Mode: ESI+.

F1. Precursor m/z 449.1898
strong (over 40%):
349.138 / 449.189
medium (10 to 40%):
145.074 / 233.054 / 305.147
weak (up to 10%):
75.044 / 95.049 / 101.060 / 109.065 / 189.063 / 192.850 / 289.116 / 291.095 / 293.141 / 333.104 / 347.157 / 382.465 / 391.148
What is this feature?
No annotation. Eluted at 7.5 min.

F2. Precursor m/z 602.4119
strong (over 40%):
87.044 [C4H7O2+] / 101.060 [C5H9O2+] / 117.055 [C5H9O3+]
medium (10 to 40%):
89.060 [C4H9O2+] / 103.075 [C5H11O2+] / 115.075 [C6H11O2+] / 131.070 [C6H11O3+] / 133.086 [C6H13O3+] / 161.117 [C8H17O3+] / 197.154 [C12H21O2+] / 447.346
weak (up to 10%):
103.039 / 117.091 [C6H13O2+] / 140.069 / 161.080 / 175.098 / 175.133 / 184.072
Identity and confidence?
C28H60NO12+; most likely C28H56O12 as [M+NH4]+. No structure assigned. Eluted at 8.0 min.
Candidates for C28H56O12 [M+NH4]+, with the chance of each: 0.31 CCCCCCOCCOCCOCCOCCOCCOCCOCCOCCOCCOCCC(=O)OC; 0.05 CCOC(=O)CCOCCOCCOCCOCCOCCOCCOCCOCCOCCOCC(C)CC; 0.64 something else

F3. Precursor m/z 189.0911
strong (over 40%):
105.034 [C7H5O+] / 107.049 [C7H7O+] / 161.096 [C11H13O+] / 171.081 [C12H11O+] / 189.091 [C12H13O2+ precursor]
medium (10 to 40%):
91.054 [C7H7+] / 95.049 [C6H7O+] / 105.070 [C8H9+] / 117.070 [C9H9+] / 119.086 [C9H11+] / 121.029 [C7H5O2+] / 133.065 [C9H9O+] / 133.101 [C10H13+] / 143.086 [C11H11+] / 145.065 [C10H9O+] / 147.080 [C10H11O+]
weak (up to 10%):
128.062 / 145.102 [C11H13+]
What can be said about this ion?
Ion formula C12H13O2+; adduct and structure open. Eluted at 6.8 min.

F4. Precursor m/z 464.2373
strong (over 40%):
464.237 [C21H35N3NaO7+ precursor]
medium (10 to 40%):
188.080 [C8H11N3NaO+] / 232.070 [C9H11N3NaO3+] / 255.157 [C12H24NaO4+]
weak (up to 10%):
197.115 [C9H18NaO3+] / 273.168 [C12H26NaO5+] / 421.234 / 447.211 [C21H32N2NaO7+]
Identity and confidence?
Tentative composition C21H35N3NaO7+. Likely class: Benzene and substituted derivatives. Eluted at 6.4 min.

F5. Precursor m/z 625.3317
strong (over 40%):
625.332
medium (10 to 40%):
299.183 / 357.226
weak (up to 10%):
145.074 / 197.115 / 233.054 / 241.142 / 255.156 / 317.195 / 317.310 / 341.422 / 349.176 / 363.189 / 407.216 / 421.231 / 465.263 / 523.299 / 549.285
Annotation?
No annotation. Eluted at 8.0 min.

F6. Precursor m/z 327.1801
strong (over 40%):
263.164 [C16H23O3+]
medium (10 to 40%):
97.065 [C6H9O+] / 291.159 [C17H23O4+] / 309.169 [C17H25O5+] / 327.182 [C17H27O6+ precursor]
weak (up to 10%):
95.086 [C7H11+] / 107.085 [C8H11+] / 121.101 [C9H13+] / 123.080 [C8H11O+] / 135.081 / 149.097 [C10H13O+] / 167.107 [C10H15O2+] / 175.076 / 189.091 / 193.086 [C11H13O3+] / 207.101 [C12H15O3+] / 235.097 / 253.106
What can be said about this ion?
Ion formula C17H27O6+; adduct and structure open. Eluted at 7.5 min.

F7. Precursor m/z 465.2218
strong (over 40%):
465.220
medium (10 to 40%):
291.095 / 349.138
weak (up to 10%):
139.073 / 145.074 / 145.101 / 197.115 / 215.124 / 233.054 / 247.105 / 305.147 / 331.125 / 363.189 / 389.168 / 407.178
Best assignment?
No confident match or formula. Eluted at 6.7 min.

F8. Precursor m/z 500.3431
strong (over 40%):
87.044 [C4H7O2+] / 101.060 [C5H9O2+] / 117.055 [C5H9O3+]
weak (up to 10%):
89.060 [C4H9O2+] / 103.075 [C5H11O2+] / 115.075 [C6H11O2+] / 117.091 [C6H13O2+] / 131.071 [C6H11O3+] / 133.086 / 143.107 / 145.087 / 147.101 / 155.107 / 161.117 / 175.097 / 193.106 / 261.165 / 447.347
What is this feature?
C23H50NO10+; most likely C23H46O10 as [M+NH4]+. No structure assigned. Eluted at 7.3 min.
Candidates for C23H46O10 [M+NH4]+, with the chance of each: 0.20 CCCCOCCOCCOCCOCCOCCOCCOCCOCCC(=O)OCC; 0.04 CCC(C)COCCOCCOCCOCCOCCOCCOCCOCCC(=O)OC; 0.76 something else

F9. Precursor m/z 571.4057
strong (over 40%):
103.075 [C5H11O2+]
medium (10 to 40%):
89.060 [C4H9O2+] / 101.060 [C5H9O2+] / 115.075 [C6H11O2+] / 117.091 [C6H13O2+] / 147.102 [C7H15O3+] / 161.117 [C8H17O3+] / 447.346
weak (up to 10%):
87.044 [C4H7O2+] / 87.081 / 97.065 / 101.096 / 175.133 [C9H19O3+] / 205.143 [C10H21O4+] / 219.159 [C11H23O4+] / 448.347 / 491.365 / 527.340
Best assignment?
C28H59O11+; most likely C28H58O11 as [M+H]+. No structure assigned. Likely class: Organooxygen compounds. Eluted at 7.8 min.
Candidates for C28H58O11 [M+H]+, with the chance of each: 0.09 COCC(O)COC(C)COC(C)COC(C)COC(C)COC(C)COC(C)COC(C)COC(C)CO; 0.04 CC(CO)OCC(C)OCC(C)OCC(C)OCC(C)OCC(C)OCC(C)OCC(C)OCCOCCO (in silico); 0.87 something else

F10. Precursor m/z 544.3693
strong (over 40%):
87.044 [C4H7O2+] / 101.060 [C5H9O2+] / 117.055 [C5H9O3+]
medium (10 to 40%):
89.060 [C4H9O2+] / 103.076 [C5H11O2+] / 131.071 [C6H11O3+]
weak (up to 10%):
91.927 / 103.039 [C4H7O3+] / 115.075 [C6H11O2+] / 117.091 [C6H13O2+] / 133.086 [C6H13O3+] / 147.102 [C7H15O3+] / 161.082 / 161.117 [C8H17O3+] / 169.123 [C10H17O2+] / 175.097 [C8H15O4+] / 447.348 / 469.987
Best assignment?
C25H54NO11+; most likely C25H50O11 as [M+NH4]+. No structure assigned. Eluted at 7.4 min.
Candidates for C25H50O11 [M+NH4]+, with the chance of each: 0.16 CCC(C)COCCOCCOCCOCCOCCOCCOCCOCCOCCC(=O)OC; 0.09 CCCCOCCOCCOCCOCCOCCOCCOCCOCCOCCC(=O)OCC; 0.03 CCCCCOCCOCCOCCOCCOCCOCCOCCOCCOCCC(=O)OC; 0.72 something else

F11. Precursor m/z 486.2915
strong (over 40%):
103.039 [C4H7O3+]
medium (10 to 40%):
87.044 [C4H7O2+] / 89.060 [C4H9O2+] / 117.055 [C5H9O3+] / 133.086 [C6H13O3+]
weak (up to 10%):
91.930 / 101.060 [C5H9O2+] / 103.075 [C5H11O2+] / 115.076 [C6H11O2+] / 131.071 [C6H11O3+] / 191.091 [C8H15O5+] / 235.118 [C10H19O6+] / 267.121 / 422.499 / 447.347
Identity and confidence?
C21H44NO11+; most likely C21H40O11 as [M+NH4]+. No structure assigned. Likely class: Carboxylic acids and derivatives. Eluted at 6.3 min.
Candidates for C21H40O11 [M+NH4]+, with the chance of each: 0.31 C=CCOCCOCCOCCOCCOCCOCCOCCOCCOCC(=O)O; 0.05 CC(C)(C)OC(=O)CCOCCOCCOCCOCCOCCOCCOCC(=O)O; 0.64 something else

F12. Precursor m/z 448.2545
strong (over 40%):
87.044 [C4H7O2+] / 91.054 [C7H7+]
medium (10 to 40%):
89.060 [C4H9O2+] / 103.039 [C4H7O3+] / 131.070 [C6H11O3+] / 133.086 [C6H13O3+] / 175.096 [C8H15O4+]
weak (up to 10%):
99.044 / 103.076 [C5H11O2+] / 105.070 / 147.065 / 149.060 / 177.113 / 193.086 / 193.107 / 207.122 / 253.130 / 431.227 [C21H35O9+]
Identity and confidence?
C21H38NO9+; most likely C21H34O9 as [M+NH4]+. No structure assigned. Likely class: Benzene and substituted derivatives. Eluted at 6.8 min.
Candidates for C21H34O9 [M+NH4]+, with the chance of each: 0.29 O=C(O)COCCOCCOCCOCCOCCOCCOCc1ccccc1; 0.09 O=C(COCCOCCOCCOCCOCCOCCO)OCc1ccccc1 (in silico); 0.62 something else

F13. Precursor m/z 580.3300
strong (over 40%):
87.044 [C4H7O2+] / 91.054 [C7H7+] / 103.039 [C4H7O3+]
medium (10 to 40%):
89.060 [C4H9O2+] / 131.071 [C6H11O3+] / 133.086 [C6H13O3+] / 175.097 [C8H15O4+]
weak (up to 10%):
103.075 / 113.060 / 117.070 [C9H9+] / 117.091 [C6H13O2+] / 147.066 [C6H11O4+] / 177.113 [C8H17O4+] / 219.124 / 235.119 / 237.113 / 447.350 / 563.312
What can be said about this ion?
C27H50NO12+; most likely C27H46O12 as [M+NH4]+. No structure assigned. Eluted at 7.1 min.
Candidates for C27H46O12 [M+NH4]+, with the chance of each: 0.48 O=C(O)COCCOCCOCCOCCOCCOCCOCCOCCOCCOCc1ccccc1; 0.05 O=C(COCCOCCOCCOCCOCCOCCOCCOCCOCCO)OCc1ccccc1 (in silico); 0.47 something else

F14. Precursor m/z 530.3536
strong (over 40%):
89.060 [C4H9O2+] / 169.122 [C10H17O2+]
medium (10 to 40%):
87.044 [C4H7O2+] / 101.060 [C5H9O2+] / 103.039 [C4H7O3+] / 103.075 [C5H11O2+] / 117.055 [C5H9O3+] / 133.086 [C6H13O3+]
weak (up to 10%):
91.929 / 97.102 / 99.044 / 100.893 / 117.091 / 125.096 / 161.117 / 177.112 [C8H17O4+] / 447.351 / 495.317
What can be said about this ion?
C24H52NO11+; most likely C24H48O11 as [M+NH4]+. No structure assigned. Likely class: Fatty Acyls. Eluted at 6.9 min.

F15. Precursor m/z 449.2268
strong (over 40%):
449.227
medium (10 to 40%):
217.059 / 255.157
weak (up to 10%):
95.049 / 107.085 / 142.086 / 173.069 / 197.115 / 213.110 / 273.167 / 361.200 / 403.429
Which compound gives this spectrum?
No confident match or formula. Eluted at 6.9 min.

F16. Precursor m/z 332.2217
strong (over 40%):
106.086 [C4H12NO2+] / 296.201 [C20H26NO+]
medium (10 to 40%):
79.054 [C6H7+] / 81.070 [C6H9+] / 88.076 [C4H10NO+] / 91.054 [C7H7+] / 93.070 [C7H9+] / 96.081 [C6H10N+] / 105.070 [C8H9+] / 119.086 [C9H11+] / 131.086 [C10H11+] / 143.086 [C11H11+] / 145.101 [C11H13+] / 155.085 [C12H11+] / 157.101 [C12H13+] / 174.128 [C12H16N+] / 246.149 [C15H20NO2+] / 291.156
Identity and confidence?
Ion formula C20H30NO3+; adduct and structure open. Eluted at 7.7 min.

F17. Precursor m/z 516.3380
strong (over 40%):
89.060 [C4H9O2+] / 103.039 [C4H7O3+] / 133.086 [C6H13O3+]
medium (10 to 40%):
87.044 [C4H7O2+] / 101.060 [C5H9O2+] / 155.107 [C9H15O2+] / 177.113 [C8H17O4+] / 481.302 [C23H45O10+]
weak (up to 10%):
99.044 [C5H7O2+] / 103.076 [C5H11O2+] / 115.076 [C6H11O2+] / 117.055 [C5H9O3+] / 117.091 / 131.071 [C6H11O3+] / 182.154 [C11H20NO+] / 183.159 / 221.140 / 447.348
Best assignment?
C23H50NO11+; most likely C23H46O11 as [M+NH4]+. No structure assigned. Eluted at 6.3 min.
Candidates for C23H46O11 [M+NH4]+, with the chance of each: 0.22 C=CCOCCOCCOCCOCCOCCOCCOCCOCCOCCOCCO; 0.78 something else

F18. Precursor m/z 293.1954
strong (over 40%):
101.060 [C5H9O2+]
weak (up to 10%):
115.075 / 117.091 / 123.042 / 123.080 / 229.123 / 233.117 / 275.128
Best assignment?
C14H29O6+; most likely C14H28O6 as [M+H]+. No structure assigned. Eluted at 6.2 min.
Candidates for C14H28O6 [M+H]+, with the chance of each: 0.05 CCC(=O)OCCOCCOCCOCCOC(C)C (in silico); 0.04 CC(=O)OCC(C)OCC(C)OCC(C)OCC(C)O (in silico); 0.03 CC(=O)OC(C)COC(C)COC(C)COC(C)CO (in silico); 0.88 something else

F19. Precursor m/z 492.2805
strong (over 40%):
87.044 [C4H7O2+] / 91.054 [C7H7+]
medium (10 to 40%):
89.060 [C4H9O2+] / 103.039 [C4H7O3+] / 131.070 [C6H11O3+] / 133.086 [C6H13O3+] / 175.097 [C8H15O4+]
weak (up to 10%):
113.060 / 115.075 / 117.070 / 140.068 / 147.066 / 149.060 / 177.113 / 221.119 / 235.117 / 460.364 / 475.257
What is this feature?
C23H42NO10+; most likely C23H38O10 as [M+NH4]+. No structure assigned. Likely class: Benzene and substituted derivatives. Eluted at 7.0 min.
Candidates for C23H38O10 [M+NH4]+, with the chance of each: 0.18 O=C(O)COCCOCCOCCOCCOCCOCCOCCOCc1ccccc1; 0.15 O=C(COCCOCCOCCOCCOCCOCCOCCO)OCc1ccccc1 (in silico); 0.67 something else

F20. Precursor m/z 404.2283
strong (over 40%):
91.054 [C7H7+]
medium (10 to 40%):
87.044 [C4H7O2+] / 103.039 [C4H7O3+] / 131.070 [C6H11O3+]
weak (up to 10%):
89.060 [C4H9O2+] / 97.065 / 99.044 / 103.075 / 133.086 [C6H13O3+] / 147.102 / 149.060 / 163.096 [C7H15O4+] / 175.097 [C8H15O4+] / 177.112 / 191.091 / 209.102 / 387.201 [C19H31O8+] / 404.234
What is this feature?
C19H34NO8+; most likely C19H30O8 as [M+NH4]+. No structure assigned. Likely class: Benzene and substituted derivatives. Eluted at 6.7 min.
Candidates for C19H30O8 [M+NH4]+, with the chance of each: 0.34 O=C(COCCOCCOCCOCCOCCO)OCc1ccccc1; 0.28 O=C(O)COCCOCCOCCOCCOCCOCc1ccccc1; 0.38 something else

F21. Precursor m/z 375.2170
strong (over 40%):
375.217 [C22H31O5+ precursor]
medium (10 to 40%):
151.076 [C9H11O2+] / 167.071 [C9H11O3+] / 195.102 [C11H15O3+] / 207.138 [C13H19O2+] / 259.133 [C16H19O3+] / 325.179 [C21H25O3+] / 343.191 [C21H27O4+]
weak (up to 10%):
123.080 [C8H11O+] / 135.081 [C9H11O+] / 163.076 [C10H11O2+] / 173.132 [C13H17+] / 189.127 [C13H17O+] / 223.148 [C17H19+] / 227.107 [C15H15O2+] / 287.127 [C17H19O4+] / 297.185 [C20H25O2+] / 315.195 [C20H27O3+]
Identity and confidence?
Ion formula C22H31O5+; adduct and structure open. Likely class: Prenol lipids. Eluted at 6.1 min.

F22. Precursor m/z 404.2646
strong (over 40%):
91.054 [C7H7+]
medium (10 to 40%):
87.044 [C4H7O2+] / 89.060 [C4H9O2+] / 131.070 [C6H11O3+] / 133.086 [C6H13O3+] / 329.195 [C17H29O6+]
weak (up to 10%):
101.060 [C5H9O2+] / 151.097 [C6H15O4+] / 175.097 [C8H15O4+] / 177.113 / 219.123 / 387.240
Annotation?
C20H38NO7+; most likely C20H34O7 as [M+NH4]+. No structure assigned. Likely class: Benzene and substituted derivatives. Eluted at 7.0 min.

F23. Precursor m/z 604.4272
strong (over 40%):
89.060 [C4H9O2+] / 103.075 [C5H11O2+] / 147.102 [C7H15O3+]
medium (10 to 40%):
87.044 [C4H7O2+] / 101.060 [C5H9O2+] / 115.075 [C6H11O2+] / 117.091 [C6H13O2+] / 133.086 [C6H13O3+] / 161.117 [C8H17O3+] / 191.128 [C9H19O4+] / 205.144 [C10H21O4+]
weak (up to 10%):
75.044 [C3H7O2+] / 87.081 / 173.118 [C9H17O3+] / 177.112 [C8H17O4+] / 249.170 / 447.347 / 587.396
Best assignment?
C28H62NO12+; most likely C28H58O12 as [M+NH4]+. No structure assigned. Likely class: Organooxygen compounds. Eluted at 6.7 min.

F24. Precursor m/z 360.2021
strong (over 40%):
91.054 [C7H7+]
medium (10 to 40%):
87.044 [C4H7O2+] / 103.039 [C4H7O3+] / 131.070 [C6H11O3+]
weak (up to 10%):
89.060 [C4H9O2+] / 103.075 [C5H11O2+] / 107.070 [C4H11O3+] / 119.070 / 133.086 [C6H13O3+] / 147.065 / 165.076 / 175.097 / 207.122 / 297.170 / 343.176 [C17H27O7+]
Identity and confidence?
C17H30NO7+; most likely C17H26O7 as [M+NH4]+. No structure assigned. Likely class: Benzene and substituted derivatives. Eluted at 6.6 min.
Candidates for C17H26O7 [M+NH4]+, with the chance of each: 0.11 O=C(COCCOCCOCCOCCO)OCc1ccccc1; 0.08 O=C(O)COCCOCCOCCOCCOCc1ccccc1; 0.81 something else

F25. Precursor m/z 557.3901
strong (over 40%):
89.060 [C4H9O2+] / 103.076 [C5H11O2+] / 147.102 [C7H15O3+]
medium (10 to 40%):
75.044 [C3H7O2+] / 101.060 [C5H9O2+] / 115.076 [C6H11O2+] / 117.091 [C6H13O2+] / 133.086 [C6H13O3+] / 161.117 [C8H17O3+] / 191.127 [C9H19O4+] / 447.347
weak (up to 10%):
87.044 [C4H7O2+] / 99.081 [C6H11O+] / 143.107 / 173.117 [C9H17O3+] / 205.144 [C10H21O4+] / 448.347 / 471.161
Annotation?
C27H57O11+; most likely C27H56O11 as [M+H]+. No structure assigned. Eluted at 7.2 min.

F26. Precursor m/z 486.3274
strong (over 40%):
89.060 [C4H9O2+] / 117.055 [C5H9O3+] / 169.123 [C10H17O2+]
medium (10 to 40%):
87.044 [C4H7O2+] / 101.060 [C5H9O2+] / 103.039 [C4H7O3+] / 103.075 [C5H11O2+] / 117.091 [C6H13O2+] / 133.086 [C6H13O3+]
weak (up to 10%):
99.044 [C5H7O2+] / 115.076 / 125.096 / 131.070 [C6H11O3+] / 161.081 [C7H13O4+] / 161.118 / 175.133 [C9H19O3+] / 177.112 [C8H17O4+] / 447.349
What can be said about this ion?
C22H48NO10+; most likely C22H44O10 as [M+NH4]+. No structure assigned. Eluted at 6.7 min.

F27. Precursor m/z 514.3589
strong (over 40%):
101.060 [C5H9O2+]
medium (10 to 40%):
87.044 [C4H7O2+] / 103.075 [C5H11O2+] / 131.070 [C6H11O3+] / 197.154 [C12H21O2+]
weak (up to 10%):
89.060 [C4H9O2+] / 97.065 / 115.075 / 117.091 [C6H13O2+] / 133.086 [C6H13O3+] / 145.086 / 161.118 / 175.133 / 177.113 / 189.112 / 247.154 / 327.200 / 447.344
Best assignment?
C24H52NO10+; most likely C24H48O10 as [M+NH4]+. No structure assigned. Eluted at 7.9 min.

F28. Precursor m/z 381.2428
strong (over 40%):
381.244 [C25H33O3+ precursor]
medium (10 to 40%):
95.049 [C6H7O+] / 145.101 [C11H13+] / 147.081 [C10H11O+] / 151.076 [C9H11O2+] / 161.096 [C11H13O+] / 173.096 [C12H13O+]
weak (up to 10%):
91.054 [C7H7+] / 93.070 [C7H9+] / 105.070 [C8H9+] / 109.065 [C7H9O+] / 119.085 [C9H11+] / 123.081 [C8H11O+] / 157.101 [C12H13+] / 171.118 [C13H15+] / 173.133 [C13H17+] / 183.117 [C14H15+] / 203.144 [C14H19O+]
Best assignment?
Ion formula C25H33O3+; adduct and structure open. Eluted at 7.6 min.

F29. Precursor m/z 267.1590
strong (over 40%):
119.086 [C9H11+] / 161.133 [C12H17+] / 231.138 [C15H19O2+] / 249.148 [C15H21O3+] / 267.158 [C15H23O4+ precursor]
medium (10 to 40%):
105.070 [C8H9+] / 107.086 [C8H11+] / 109.065 [C7H9O+] / 121.101 [C9H13+] / 123.081 [C8H11O+] / 145.102 [C11H13+] / 151.075 [C9H11O2+] / 161.097 [C11H13O+] / 179.107 [C11H15O2+] / 189.127 [C13H17O+] / 203.143 [C14H19O+] / 209.117 [C12H17O3+] / 221.154 [C14H21O2+]
Annotation?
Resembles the [M+H]+ spectrum of Damsin (C=C1C(=O)OC2C1CCC(C)C1CCC(=O)C12C, m/z 249.1485); the precursor differs by +H2O. That gives C15H23O4+. Treat the relationship as a lead only. Eluted at 6.3 min.

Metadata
Species: Pseudo-nitzschia subpacifica
Acquired on: Q-Exactive
Extract: unfiltered
Material: culture dissolved organic matter
Title: Pseudonitzschia Metabolomes
Repository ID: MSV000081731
